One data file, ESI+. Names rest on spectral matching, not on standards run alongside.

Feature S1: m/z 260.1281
70.0658|5 <C4H8N+ (loss of C11H10O3)> / 81.0342|4 / 86.0972|6 <C5H12N+ (loss of C10H6O3)> / 91.0550|3 / 95.0499|3 / 98.9760|11 / 116.9866|4 / 120.0816|11 <C8H10N+ (loss of C7H8O3)> / 136.0759|7 <C8H10NO+ (loss of C7H8O2)> / 136.9222|3 / 148.0193|3 / 154.9326|5 / 172.9437|6 / 177.9484|3 / 186.1282|11 <C13H16N+ (loss of C2H2O3)> / 188.1439|3 / 192.0663|3 / 195.9587|9 / 200.1078|30 <C13H14NO+ (loss of C2H4O2)> / 200.1282|3 / 213.9698|3 / 214.0864|7 <C13H12NO2+ (loss of C2H6O)> / 214.1238|100 <C14H16NO+ (loss of CH2O2)> / 215.1256|3 / 219.0333|3 / 242.0812|5 / 242.1358|11 / 260.1284|20 <precursor>
The ion is C15H18NO3+. Confidence 1.00. It comes off at 11.0 min.
Structure candidates for C15H17NO3 [M+H]+, most likely first: 2-(hex-5-ynoylamino)-3-phenylpropanoic acid, C#CCCCC(=O)NC(Cc1ccccc1)C(=O)O 13%; none of these 87%

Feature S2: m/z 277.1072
67.0552|15 <C5H7+> / 69.0707|15 <C5H9+> / 81.0341|15 <C5H5O+ (loss of C10H12O4)> / 81.0707|23 <C6H9+ (loss of C9H8O5)> / 93.0706|24 <C7H9+ (loss of C8H8O5)> / 95.0498|12 <C6H7O+ (loss of C9H10O4)> / 95.0863|24 <C7H11+ (loss of C8H6O5)> / 107.0862|20 <C8H11+ (loss of C7H6O5)> / 109.0291|23 <C6H5O2+ (loss of C9H12O3)> / 109.1018|11 <C8H13+ (loss of C7H4O5)> / 121.1021|26 <C9H13+ (loss of C6H4O5)> / 133.1020|11 <C10H13+ (loss of C5H4O5)> / 135.1178|28 / 136.0763|10 / 145.1014|11 <C11H13+ (loss of C4H4O5)> / 147.1179|18 <C11H15+ (loss of C4H2O5)> / 149.0603|20 <C9H9O2+ (loss of C6H8O3)> / 149.1331|23 / 161.0963|10 <C11H13O+ (loss of C4H4O4)> / 161.1333|13 <C12H17+ (loss of C3O5)> / 163.0763|14 <C10H11O2+ (loss of C5H6O3)> / 187.0862|10 / 189.0553|91 <C11H9O3+ (loss of C4H8O2)> / 190.0634|72 <C11H10O3+•> / 195.0299|15 <C9H7O5+ (loss of C6H10)> / 217.0871|100 <C13H13O3+ (loss of C2H4O2)> / 259.0951|32 / 259.2050|14
Likely formula C15H16O5 ([M+H]+, ion C15H17O5+). Confidence 0.93. It comes off at 11.1 min.

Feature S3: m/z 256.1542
81.0342|7 <C5H5O+ (loss of C8H17NO3)> / 91.0549|26 <C7H7+ (loss of C6H15NO4)> / 105.0342|100 <C7H5O+ (loss of C6H17NO3)> / 117.0706|51 <C9H9+ (loss of C4H13NO4)> / 134.0969|28 <C9H12N+ (loss of C4H10O4)> / 142.0509|15 <C6H8NO3+ (loss of C7H14O)> / 163.0186|6 / 166.1228|7 <C10H16NO+ (loss of C3H6O3)> / 177.1035|7 / 178.1063|22 / 182.0973|21 / 186.0919|10 <C12H12NO+ (loss of CH10O3)> / 192.1388|28 <C12H18NO+ (loss of CH2O2 + H2O)> / 196.1168|12 / 210.0922|13 / 210.1135|9 <C11H16NO3+ (loss of C2H6O)> / 210.1495|75 <C12H20NO2+ (loss of CH2O2)> / 214.0877|9 / 215.0137|9 / 220.1343|16 <C13H18NO2+ (loss of 2 H2O)> / 228.1036|33 / 229.0619|12 / 233.0247|19 / 233.0977|8 / 238.1221|29 / 238.1457|25 <C13H20NO3+ (loss of H2O)> / 238.2169|6 / 256.1568|20 <precursor>
Likely formula C13H21NO4 ([M+H]+, ion C13H22NO4+). Confidence 0.84. It comes off at 11.1 min.

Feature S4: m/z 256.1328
81.0342|2 / 91.0550|28 <C7H7+ (loss of C9H11NO2)> / 105.0342|100 <C7H5O+ (loss of C9H13NO)> / 106.0377|3 / 117.0705|56 <C9H9+ (loss of C7H9NO2)> / 118.0739|2 / 122.0606|4 <C7H8NO+ (loss of C9H10O)> / 134.0970|32 <C9H12N+ (loss of C7H6O2)> / 142.0504|3 / 178.1061|7 / 182.0972|5 / 192.0657|2 / 192.1388|7 / 196.1163|4 / 210.0939|4 / 210.1495|23 / 215.0139|3 / 220.1338|4 / 228.1026|9 / 229.0634|3 / 233.0245|6 / 238.1239|18 <C16H16NO+ (loss of H2O)> / 238.1456|6 / 238.2151|3 / 239.1057|4 / 256.1317|8 <precursor>
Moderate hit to N-Benzoyl-L-phenylalaninol, c1cccc(C(=O)NC(CO)Cc2ccccc2)c1; C16H17NO2 as [M+H]+. The formula is firmer than the structure. It comes off at 11.1 min.

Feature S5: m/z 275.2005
55.0551|4 <C4H7+> / 67.0551|6 <C5H7+> / 69.0709|5 <C5H9+> / 79.0551|4 <C6H7+ (loss of C12H20O2)> / 81.0707|9 <C6H9+ (loss of C12H18O2)> / 83.0865|4 <C6H11+ (loss of C12H16O2)> / 91.0550|6 <C7H7+ (loss of C11H20O2)> / 93.0707|7 <C7H9+ (loss of C11H18O2)> / 95.0863|7 <C7H11+ (loss of C11H16O2)> / 105.0706|11 <C8H9+ (loss of C10H18O2)> / 107.0862|9 <C8H11+ (loss of C10H16O2)> / 109.1020|4 <C8H13+ (loss of C10H14O2)> / 119.0862|15 <C9H11+ (loss of C9H16O2)> / 121.1020|5 <C9H13+ (loss of C9H14O2)> / 131.0861|5 <C10H11+ (loss of C8H16O2)> / 133.1018|27 <C10H13+ (loss of C8H14O2)> / 145.1017|9 <C11H13+ (loss of C7H14O2)> / 147.1173|17 <C11H15+ (loss of C7H12O2)> / 149.0967|6 <C10H13O+ (loss of C8H14O)> / 151.0397|5 / 159.1174|9 <C12H15+ (loss of C6H12O2)> / 161.1329|7 <C12H17+ (loss of C6H10O2)> / 163.1121|5 <C11H15O+ (loss of C7H12O)> / 173.1330|6 <C13H17+ (loss of C5H10O2)> / 239.1805|7 <C18H23+ (loss of 2 H2O)> / 252.0549|5 / 257.1909|11 <C18H25O+ (loss of H2O)> / 275.2018|100 <precursor>
The ion is C18H27O2+. Class: Fatty Acyls. Confidence 1.00. It comes off at 11.1 min.

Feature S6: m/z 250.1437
57.0705|13 <C4H9+ (loss of C10H11NO3)> / 58.0657|4 <C3H8N+ (loss of C11H12O3)> / 70.9609|5 / 81.0342|9 <C5H5O+ (loss of C9H15NO2)> / 86.0970|5 <C5H12N+ (loss of C9H8O3)> / 120.0813|23 <C8H10N+ (loss of C6H10O3)> / 130.0076|8 / 136.0760|4 <C8H10NO+ (loss of C6H10O2)> / 148.0184|7 / 149.0602|5 <C9H9O2+ (loss of C5H11NO)> / 166.0864|15 <C9H12NO2+ (loss of C5H8O)> / 176.0727|5 / 176.0900|4 / 176.1067|4 / 190.0874|6 <C11H12NO2+ (loss of C3H8O)> / 194.1180|6 <C11H16NO2+ (loss of C3H4O)> / 204.1025|14 <C12H14NO2+ (loss of C2H6O)> / 204.1387|7 <C13H18NO+ (loss of CH2O2)> / 208.9555|5 / 222.1134|4 <C12H16NO3+ (loss of C2H4)> / 222.1484|6 / 226.9237|6 / 227.0800|5 / 232.0589|5 / 232.0975|16 / 232.1542|11 / 233.0455|4 / 250.1441|100 <precursor>
The ion is C14H20NO3+. Confidence 0.98. It comes off at 11.1 min.

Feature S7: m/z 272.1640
69.0706|6 <C5H9+> / 81.0341|8 <C5H5O+ (loss of C12H17NO)> / 107.0496|13 <C7H7O+ (loss of C10H15NO)> / 108.0449|5 <C6H6NO+ (loss of C11H16O)> / 110.0606|16 <C6H8NO+ (loss of C11H14O)> / 134.0609|10 <C8H8NO+ (loss of C9H14O)> / 149.0605|5 <C9H9O2+ (loss of C8H13N)> / 162.0562|5 <C9H8NO2+ (loss of C8H14)> / 178.1231|8 <C11H16NO+ (loss of C6H6O)> / 187.0757|6 <C12H11O2+ (loss of C5H11N)> / 190.9447|7 / 194.0829|5 / 198.0403|6 / 198.0926|6 <C13H12NO+ (loss of C4H10O)> / 202.0860|6 / 204.1029|12 <C12H14NO2+ (loss of C5H8)> / 208.9555|17 / 216.1024|36 <C13H14NO2+ (loss of C4H8)> / 226.0505|7 / 226.0865|8 / 226.1247|6 / 230.1192|8 <C14H16NO2+ (loss of C3H6)> / 244.0984|20 / 244.1329|6 / 244.1707|10 <C16H22NO+ (loss of CO)> / 254.0804|12 / 254.1069|25 / 272.1647|100 <precursor>
The ion is C17H22NO2+. Confidence 0.91. It comes off at 11.1 min.

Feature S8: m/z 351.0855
77.0602|6 / 81.0704|7 / 97.9833|6 / 107.0864|7 / 123.1170|11 / 147.0455|7 <C9H7O2+> / 225.0917|6 / 238.0642|7 / 239.0716|14 <C15H11O3+ (loss of C5H4O3)> / 253.0857|27 / 263.0714|7 <C17H11O3+ (loss of C3H4O3)> / 266.0595|30 <C16H10O4+•> / 267.0686|7 / 277.0889|12 / 280.0748|14 <C17H12O4+•> / 281.0824|62 <C17H13O4+ (loss of C3H2O2)> / 291.0648|7 / 295.0960|7 / 305.0828|12 <C19H13O4+ (loss of CH2O2)> / 306.1202|8 / 308.0695|18 <C18H12O5+•> / 309.0766|100 <C18H13O5+ (loss of C2H2O)> / 309.1137|13 / 319.1644|10 / 323.0922|31 <C19H15O5+ (loss of CO)> / 333.0802|7 / 333.2049|11 / 351.0848|86 <precursor>
The ion is C20H15O6+. Confidence 1.00. It comes off at 11.2 min.

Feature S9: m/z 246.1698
69.0704|3 / 70.0660|21 <C4H8N+ (loss of C8H16O4)> / 71.0693|8 / 72.0813|4 <C4H10N+ (loss of C8H14O4)> / 81.0339|3 / 86.0972|100 <C5H12N+ (loss of C7H12O4)> / 98.0604|3 / 109.0286|3 / 120.0814|20 <C8H10N+ (loss of C4H14O4)> / 121.0658|6 <C8H9O+ (loss of C4H15NO3)> / 121.0848|14 / 124.0873|6 / 126.0548|5 <C6H8NO2+ (loss of C6H16O2)> / 132.1024|31 <C6H14NO2+ (loss of C6H10O2)> / 136.0761|5 / 147.1170|3 / 174.1282|4 / 176.1074|3 / 176.9723|6 / 178.1598|36 / 200.1079|25 / 200.1650|42 <C11H22NO2+ (loss of CH2O2)> / 204.0741|3 / 218.1378|4 / 228.1030|8 / 228.1248|10 / 229.1449|15 <C12H21O4+ (loss of NH3)> / 246.1690|4 <precursor>
The ion is C12H24NO4+. Confidence 1.00. It comes off at 11.2 min.

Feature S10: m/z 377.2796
58.0660|7 <C3H8N+> / 67.0553|7 <C5H7+> / 70.0660|100 <C4H8N+> / 81.0705|9 <C6H9+> / 86.0973|4 <C5H12N+> / 87.0925|48 <C4H11N2+> / 88.0765|13 <C4H10NO+> / 109.1022|7 <C8H13+> / 120.0812|8 <C8H10N+> / 123.1178|6 <C9H15+> / 147.0815|5 <C10H11O+> / 149.0604|4 <C9H9O2+> / 151.0762|9 <C9H11O2+> / 161.0969|4 <C11H13O+> / 163.0757|5 <C10H11O2+> / 165.0923|5 <C10H13O2+> / 175.0765|4 <C11H11O2+> / 175.1117|5 <C12H15O+> / 218.1178|8 <C13H16NO2+ (loss of C9H21NO)> / 227.1806|5 <C17H23+ (loss of C5H14N2O3)> / 234.2979|4 / 245.1908|10 <C17H25O+ (loss of C5H12N2O2)> / 255.1743|6 / 273.1884|5 / 330.2448|25 <C21H32NO2+ (loss of CH5NO)> / 359.2682|16 / 360.2543|5 <C22H34NO3+ (loss of NH3)> / 377.2848|5 <precursor>
The ion is C22H37N2O3+. Confidence 0.91. It comes off at 11.2 min.

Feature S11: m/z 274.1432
81.0340|11 <C5H5O+ (loss of C11H15NO2)> / 86.0607|74 <C4H8NO+ (loss of C12H12O2)> / 98.0605|16 <C5H8NO+ (loss of C11H12O2)> / 108.0446|12 <C6H6NO+ (loss of C10H14O2)> / 109.0288|10 <C6H5O2+ (loss of C10H15NO)> / 126.0555|9 <C6H8NO2+ (loss of C10H12O)> / 131.0493|9 <C9H7O+ (loss of C7H13NO2)> / 143.0860|44 <C11H11+ (loss of C5H9NO3)> / 171.0809|47 <C12H11O+ (loss of C4H9NO2)> / 186.0911|7 / 187.0751|6 / 188.1099|6 / 190.0856|6 / 206.0829|7 <C11H12NO3+ (loss of C5H8)> / 214.0506|21 / 214.0866|9 <C13H12NO2+ (loss of C3H8O)> / 214.1082|7 / 215.0714|7 <C13H11O3+ (loss of C3H9N)> / 228.0659|10 / 228.1030|61 <C14H14NO2+ (loss of C2H6O)> / 228.1397|35 <C15H18NO+ (loss of CH2O2)> / 232.0972|8 <C13H14NO3+ (loss of C3H6)> / 246.1127|8 <C14H16NO3+ (loss of C2H4)> / 256.0604|14 / 256.0969|25 / 256.1334|100 <C16H18NO2+ (loss of H2O)> / 257.1376|6 / 274.1432|23 <precursor>
The ion is C16H20NO3+. Confidence 1.00. It comes off at 11.3 min.

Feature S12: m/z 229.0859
81.0342|25 <C5H5O+ (loss of C9H8O2)> / 141.0704|4 <C11H9+ (loss of C3H4O3)> / 151.0872|2 / 153.0705|3 / 155.0859|29 <C12H11+ (loss of C2H2O3)> / 165.0704|6 <C13H9+ (loss of CH2O2 + H2O)> / 183.0809|100 <C13H11O+ (loss of CH2O2)> / 184.0842|3 / 211.0760|66 <C14H11O2+ (loss of H2O)> / 212.0798|2
Likely formula C14H12O3 ([M+H]+, ion C14H13O3+). Confidence 0.89. It comes off at 11.3 min.

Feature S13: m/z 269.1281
81.0343|11 <C5H5O+ (loss of C11H12N2O)> / 81.0703|3 <C6H9+ (loss of C10H8N2O2)> / 84.9604|3 / 95.0861|2 <C7H11+ (loss of C9H6N2O2)> / 155.0859|13 <C12H11+ (loss of C4H6N2O2)> / 165.0708|3 <C13H9+ (loss of C3H8N2O2)> / 183.0810|32 <C13H11O+ (loss of C3H6N2O)> / 183.1127|3 / 184.0839|5 / 184.1006|6 <C12H12N2+•> / 185.1077|3 <C12H13N2+ (loss of C4H4O2)> / 187.0063|7 / 205.0178|22 / 211.0760|36 <C14H11O2+ (loss of C2H6N2)> / 211.1098|2 / 212.0787|5 / 212.1275|2 / 222.0791|2 / 223.0286|27 / 224.0317|2 / 224.1284|3 / 241.0395|2 / 241.0862|3 / 251.1173|7 / 251.1428|3 / 254.1058|2 / 267.0335|7 / 269.1285|100 <precursor>
The ion is C16H17N2O2+. This ion alone may not settle the call. Confidence 0.91. It comes off at 11.3 min.

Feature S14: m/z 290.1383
81.0339|3 / 143.0855|3 / 171.0809|6 <C12H11O+ (loss of C4H9NO3)> / 183.0808|3 / 200.1077|8 <C13H14NO+ (loss of C3H6O3)> / 211.0757|6 <C14H11O2+ (loss of C2H9NO2)> / 212.0794|4 / 216.1383|3 / 222.0762|3 / 223.0286|2 / 226.1234|36 <C15H16NO+ (loss of CH2O2 + H2O)> / 244.1340|100 <C15H18NO2+ (loss of CH2O2)> / 245.1358|4 / 246.1124|3 / 254.1184|11 <C16H16NO2+ (loss of 2 H2O)> / 262.1442|2 / 272.1287|40 <C16H18NO3+ (loss of H2O)> / 285.0446|2 / 290.1393|35 <precursor>
Likely formula C16H19NO4 ([M+H]+, ion C16H20NO4+). Confidence 0.73. It comes off at 11.3 min.

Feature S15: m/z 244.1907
70.0659|87 <C4H8N+ (loss of C9H18O3)> / 81.0342|4 <C5H5O+ (loss of C8H21NO2)> / 81.0706|8 <C6H9+ (loss of C7H17NO3)> / 83.0860|7 <C6H11+ (loss of C7H15NO3)> / 86.0972|8 <C5H12N+ (loss of C8H14O3)> / 94.0295|6 <C5H4NO+ (loss of C8H22O2)> / 95.0862|6 <C7H11+ (loss of C6H15NO3)> / 98.0605|11 <C5H8NO+ (loss of C8H18O2)> / 107.0861|4 <C8H11+ (loss of C5H15NO3)> / 120.0813|77 <C8H10N+ (loss of C5H16O3)> / 143.0856|4 / 151.0760|5 / 154.0738|7 / 163.1487|20 <C12H19+ (loss of CH7NO3)> / 171.0809|9 / 173.1330|7 <C13H17+ (loss of H9NO3)> / 180.1752|34 <C12H22N+ (loss of CH2O2 + H2O)> / 181.1597|11 <C12H21O+ (loss of CH5NO2)> / 198.0921|10 / 198.1132|4 / 198.1858|12 <C12H24NO+ (loss of CH2O2)> / 202.0870|7 / 208.1701|18 <C13H22NO+ (loss of 2 H2O)> / 217.1345|19 / 226.1086|4 / 226.1809|100 <C13H24NO2+ (loss of H2O)> / 227.1640|4 / 227.1843|5
Likely formula C13H25NO3 ([M+H]+, ion C13H26NO3+). Confidence 0.93. It comes off at 11.3 min.

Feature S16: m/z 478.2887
57.0792|3 / 73.0404|3 / 86.0970|4 <C5H12N+> / 211.0748|5 / 252.1211|19 / 285.1232|6 / 306.2806|20 <C20H36NO+ (loss of C3H5N2NaO5)> / 319.2010|19 <C16H28N2NaO3+ (loss of C7H13NO3)> / 347.1939|6 / 365.2054|100 <C17H30N2NaO5+ (loss of C6H11NO)> / 478.2913|97 <precursor>
Likely formula C23H41N3O6 ([M+Na]+, ion C23H41N3NaO6+). Confidence 0.95. It comes off at 11.3 min.

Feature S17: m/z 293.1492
69.0706|13 <C5H9+> / 81.0340|10 <C5H5O+> / 81.0706|12 <C6H9+> / 95.0498|15 <C6H7O+ (loss of C9H14N2O3)> / 95.0858|12 <C7H11+ (loss of C8H10N2O4)> / 112.1123|13 <C7H14N+ (loss of C8H7NO4)> / 147.0442|13 <C9H7O2+ (loss of C6H14N2O2)> / 148.1126|45 <C10H14N+ (loss of C5H7NO4)> / 151.1121|10 <C10H15O+ (loss of C5H6N2O3)> / 164.1070|11 <C10H14NO+ (loss of C5H7NO3)> / 173.1083|64 <C11H13N2+ (loss of C4H8O4)> / 176.1076|78 <C11H14NO+ (loss of C4H7NO3)> / 190.1100|10 <C11H14N2O+•> / 191.1189|39 <C11H15N2O+ (loss of C4H6O3)> / 204.1025|15 <C12H14NO2+ (loss of C3H7NO2)> / 205.1344|44 <C12H17N2O+ (loss of C3H4O3)> / 207.0658|12 <C11H11O4+ (loss of C4H10N2)> / 219.1500|61 <C13H19N2O+ (loss of C2H2O3)> / 233.1298|70 <C13H17N2O2+ (loss of C2H4O2)> / 247.0854|14 <C13H13NO4+•> / 247.1445|100 <C14H19N2O2+ (loss of CH2O2)> / 249.1026|16 / 251.1400|20 <C13H19N2O3+ (loss of C2H2O)> / 265.0978|56 / 265.1569|11 <C14H21N2O3+ (loss of CO)> / 275.1398|20 <C15H19N2O3+ (loss of H2O)> / 275.2014|25 / 293.1512|75 <precursor>
Likely formula C15H20N2O4 ([M+H]+, ion C15H21N2O4+). Confidence 0.76. It comes off at 11.3 min.

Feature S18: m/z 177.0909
55.0187|4 / 55.0551|4 <C4H7+ (loss of C7H6O2)> / 69.0343|6 <C4H5O+ (loss of C7H8O)> / 79.0549|3 / 81.0342|11 <C5H5O+ (loss of C6H8O)> / 83.0499|19 <C5H7O+ (loss of C6H6O)> / 91.0550|6 <C7H7+ (loss of C4H6O2)> / 93.0706|8 <C7H9+ (loss of C4H4O2)> / 95.0499|4 <C6H7O+ (loss of C5H6O)> / 105.0707|3 / 107.0498|22 <C7H7O+ (loss of C4H6O)> / 107.0862|4 / 117.0340|2 / 121.0654|4 <C8H9O+ (loss of C3H4O)> / 121.1018|4 / 131.0860|10 <C10H11+ (loss of CH2O2)> / 134.0732|2 / 135.0920|2 / 145.0289|18 / 147.0920|4 / 148.0885|9 / 149.0606|3 / 149.0964|100 <C10H13O+ (loss of CO)> / 149.1080|13 / 150.1018|2 / 159.0936|3
The ion is C11H13O2+. Confidence 0.99. It comes off at 11.4 min.

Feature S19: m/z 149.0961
55.0187|4 <C3H3O+ (loss of C7H10)> / 55.0551|8 <C4H7+ (loss of C6H6O)> / 69.0343|7 <C4H5O+ (loss of C6H8)> / 79.0551|3 <C6H7+ (loss of C4H6O)> / 81.0343|2 <C5H5O+ (loss of C5H8)> / 81.0706|1 / 83.0499|26 <C5H7O+ (loss of C5H6)> / 91.0549|7 <C7H7+ (loss of C3H6O)> / 93.0706|9 <C7H9+ (loss of C3H4O)> / 95.0499|3 <C6H7O+ (loss of C4H6)> / 105.0706|4 <C8H9+ (loss of C2H4O)> / 107.0498|28 <C7H7O+ (loss of C3H6)> / 107.0861|4 <C8H11+ (loss of C2H2O)> / 108.0450|27 / 116.0625|2 / 119.0862|1 / 121.0655|6 <C8H9O+ (loss of C2H4)> / 121.1019|3 <C9H13+ (loss of CO)> / 126.0557|4 / 129.0706|1 / 131.0860|8 <C10H11+ (loss of H2O)> / 133.0650|1 / 134.0734|5 <C9H10O+•> / 149.0965|100 <precursor>
The ion is C10H13O+. Confidence 1.00. It comes off at 11.4 min.

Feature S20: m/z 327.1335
81.0344|4 <C5H5O+> / 86.0971|1 <C5H12N+> / 89.0605|1 / 109.0283|1 <C6H5O2+> / 121.0287|2 <C7H5O2+> / 125.0235|2 <C6H5O3+> / 135.0924|11 <C8H11N2+ (loss of C10H8O4)> / 136.0996|4 <C8H12N2+•> / 137.1078|2 <C8H13N2+ (loss of C10H6O4)> / 147.0446|2 <C9H7O2+ (loss of C9H12N2O2)> / 153.1028|2 <C8H13N2O+ (loss of C10H6O3)> / 168.1021|2 <C9H14NO2+ (loss of C9H5NO2)> / 191.0339|3 <C10H7O4+ (loss of C8H12N2)> / 199.0868|2 <C12H11N2O+ (loss of C6H8O3)> / 201.1022|2 / 202.1104|2 / 215.1188|2 <C13H15N2O+ (loss of C5H4O3)> / 230.8686|1 / 243.0675|1 / 281.1290|9 <C17H17N2O2+ (loss of CH2O2)> / 282.1122|1 / 283.1450|7 <C17H19N2O2+ (loss of CO2)> / 291.0846|1 / 304.1717|2 / 309.0814|2 / 309.1244|29 <C18H17N2O3+ (loss of H2O)> / 310.1299|2 / 327.1347|100 <precursor>
Likely formula C18H18N2O4 ([M+H]+, ion C18H19N2O4+). Confidence 0.82. It comes off at 11.4 min.

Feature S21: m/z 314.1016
57.0707|20 <C4H9+> / 71.0865|13 / 80.0502|43 <C5H6N+> / 81.0342|10 <C5H5O+> / 81.0711|10 <C6H9+> / 83.0862|6 / 85.1020|6 / 86.0973|6 / 95.0863|10 <C7H11+> / 107.0855|6 <C8H11+> / 108.0448|12 <C6H6NO+> / 120.0813|100 <C8H10N+ (loss of C9H6O5)> / 121.0655|7 <C8H9O+ (loss of C9H7NO4)> / 166.0864|27 <C9H12NO2+ (loss of C8H4O3)> / 189.0552|7 <C11H9O3+ (loss of C6H7NO2)> / 191.0718|8 <C11H11O3+ (loss of C6H5NO2)> / 195.1132|8 / 240.1028|6 <C15H14NO2+ (loss of C2H2O3)> / 242.1275|7 / 254.0809|8 / 254.1230|14 / 268.0980|38 <C16H14NO3+ (loss of CH2O2)> / 268.1346|17 / 270.1576|11 / 296.0944|9 / 296.1437|6 / 297.1231|6 / 314.1060|35 <precursor>
Likely formula C17H15NO5 ([M+H]+, ion C17H16NO5+). Class: Carboxylic acids and derivatives. Confidence 0.70. It comes off at 11.4 min.

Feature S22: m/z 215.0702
55.0187|13 <C3H3O+ (loss of C10H8O2)> / 69.0344|4 <C4H5O+ (loss of C9H6O2)> / 81.0342|6 <C5H5O+ (loss of C8H6O2)> / 107.0497|2 / 119.0498|5 <C8H7O+ (loss of C5H4O2)> / 121.0289|86 <C7H5O2+ (loss of C6H6O)> / 131.0497|6 <C9H7O+ (loss of C4H4O2)> / 131.0860|22 <C10H11+ (loss of C3O3)> / 141.0703|20 <C11H9+ (loss of C2H2O3)> / 144.0574|9 <C10H8O+•> / 144.0899|2 / 145.0653|9 <C10H9O+ (loss of C3H2O2)> / 147.0445|5 <C9H7O2+ (loss of C4H4O)> / 153.0697|2 / 159.0809|73 <C11H11O+ (loss of C2O2)> / 160.0853|2 / 167.0708|2 / 169.0650|64 <C12H9O+ (loss of CH2O2)> / 169.1339|2 / 170.0682|2 / 173.0603|4 <C11H9O2+ (loss of C2H2O)> / 186.0679|4 / 187.0759|59 <C12H11O2+ (loss of CO)> / 187.1320|7 / 188.0792|2 / 197.0604|7 <C13H9O2+ (loss of H2O)> / 198.1128|3 / 215.0709|100 <precursor>
The ion is C13H11O3+. Confidence 1.00. It comes off at 11.4 min.

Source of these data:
Source given for the study: cereal vinegar sediment (food)
MS platform: Q Exactive HF-X
Extract: 80% methanol
Method: positive mode, HSS T3, Q Exactive HF-X
Material: cereal vinegar sediment
Data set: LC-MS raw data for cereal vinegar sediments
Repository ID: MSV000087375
